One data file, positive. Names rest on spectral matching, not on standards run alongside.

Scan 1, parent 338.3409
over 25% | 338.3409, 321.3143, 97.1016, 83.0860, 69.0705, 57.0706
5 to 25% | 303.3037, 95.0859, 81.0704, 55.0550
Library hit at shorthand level: FA 22:1 amide | C22H43NO | [M+H]+. Class: fatty acid amide. Retention 3.8 min.
Assigned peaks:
- 55.0550: C4H7+
- 57.0706: C4H9+
- 69.0705: C5H9+
- 81.0704: C6H9+
- 83.0860: C6H11+
- 95.0859: C7H11+
- 97.1016: C7H13+
- 321.3143: C22H41O+ (loss of NH3)
- 338.3409: C22H44NO+ (precursor)

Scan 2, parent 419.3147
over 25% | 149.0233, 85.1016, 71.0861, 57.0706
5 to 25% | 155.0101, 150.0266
Best formula C26H42O4 as [M+H]+; not identified further. Retention 3.8 min.
Assigned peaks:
- 57.0706: C4H9+
- 71.0861: C5H11+
- 85.1016: C6H13+
- 149.0233: C8H5O3+

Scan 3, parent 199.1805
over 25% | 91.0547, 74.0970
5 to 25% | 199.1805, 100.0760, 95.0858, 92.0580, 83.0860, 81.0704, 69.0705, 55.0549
The ion is C11H23N2O+. Another ion of the same compound would help confirm this. Retention 3.7 min.
Assigned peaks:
- 55.0549: C4H7+
- 69.0705: C5H9+
- 74.0970: C4H12N+
- 81.0704: C6H9+
- 83.0860: C6H11+
- 91.0547: C7H7+
- 95.0858: C7H11+
- 100.0760: C5H10NO+ (loss of C6H13N)
- 199.1805: C11H23N2O+ (precursor)

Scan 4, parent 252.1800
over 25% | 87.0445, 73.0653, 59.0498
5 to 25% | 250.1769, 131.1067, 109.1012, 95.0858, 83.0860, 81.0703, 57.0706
Likely formula C11H22O5 ([M+NH4]+, ion C11H26NO5+). Retention 3.8 min.
Assigned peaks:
- 57.0706: C4H9+
- 59.0498: C3H7O+
- 73.0653: C4H9O+
- 81.0703: C6H9+
- 83.0860: C6H11+
- 87.0445: C4H7O2+
- 95.0858: C7H11+
- 109.1012: C8H13+
- 131.1067: C7H15O2+

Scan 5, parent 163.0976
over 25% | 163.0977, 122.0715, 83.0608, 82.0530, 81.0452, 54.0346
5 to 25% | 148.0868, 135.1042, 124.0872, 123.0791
The ion is C8H11N4+. Retention 3.9 min.
Assigned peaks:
- 54.0346: C3H4N+
- 81.0452: C4H5N2+ (loss of C4H6N2)
- 83.0608: C4H7N2+ (loss of C4H4N2)
- 122.0715: C6H8N3+ (loss of C2H3N)
- 123.0791: C6H9N3+•
- 124.0872: C6H10N3+ (loss of C2HN)
- 163.0977: C8H11N4+ (precursor)

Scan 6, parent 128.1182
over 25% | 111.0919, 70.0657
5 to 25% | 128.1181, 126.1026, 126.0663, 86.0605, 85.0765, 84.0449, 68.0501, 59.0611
The ion is C6H14N3+. Retention 3.8 min.
Assigned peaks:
- 59.0611: C2H7N2+ (loss of C4H7N)
- 68.0501: C4H6N+ (loss of C2H8N2)
- 70.0657: C4H8N+ (loss of C2H6N2)
- 85.0765: C4H9N2+ (loss of C2H5N)
- 111.0919: C6H11N2+ (loss of NH3)
- 128.1181: C6H14N3+ (precursor)
Candidates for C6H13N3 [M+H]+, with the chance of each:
- 2-(2-methyl-4,5-dihydroimidazol-1-yl)ethanamine, CC1=NCCN1CCN: 0.10
- none of these: 0.90

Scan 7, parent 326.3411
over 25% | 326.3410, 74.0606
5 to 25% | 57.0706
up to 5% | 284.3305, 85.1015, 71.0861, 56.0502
Likely formula C21H43NO ([M+H]+, ion C21H44NO+). Retention 3.9 min.
Assigned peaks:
- 56.0502: C3H6N+
- 57.0706: C4H9+
- 71.0861: C5H11+
- 74.0606: C3H8NO+
- 85.1015: C6H13+
- 284.3305: C19H42N+ (loss of C2H2O)
- 326.3410: C21H44NO+ (precursor)
Candidates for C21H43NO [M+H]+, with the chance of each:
- N-methyl-N-octadecylacetamide, CCCCCCCCCCCCCCCCCCN(C)C(C)=O: 0.48
- none of these: 0.52

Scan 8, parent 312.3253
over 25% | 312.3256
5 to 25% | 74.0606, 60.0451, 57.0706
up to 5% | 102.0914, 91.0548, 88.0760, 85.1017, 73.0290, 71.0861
Likely formula C20H41NO ([M+H]+, ion C20H42NO+). Retention 3.7 min.
Assigned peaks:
- 57.0706: C4H9+
- 60.0451: C2H6NO+
- 71.0861: C5H11+
- 74.0606: C3H8NO+
- 85.1017: C6H13+
- 88.0760: C4H10NO+
- 102.0914: C5H12NO+
- 312.3256: C20H42NO+ (precursor)

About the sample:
Instrument: Q Exactive
Run details: method: C8 column, positive mode, Q Exactive; run type: blank
Study: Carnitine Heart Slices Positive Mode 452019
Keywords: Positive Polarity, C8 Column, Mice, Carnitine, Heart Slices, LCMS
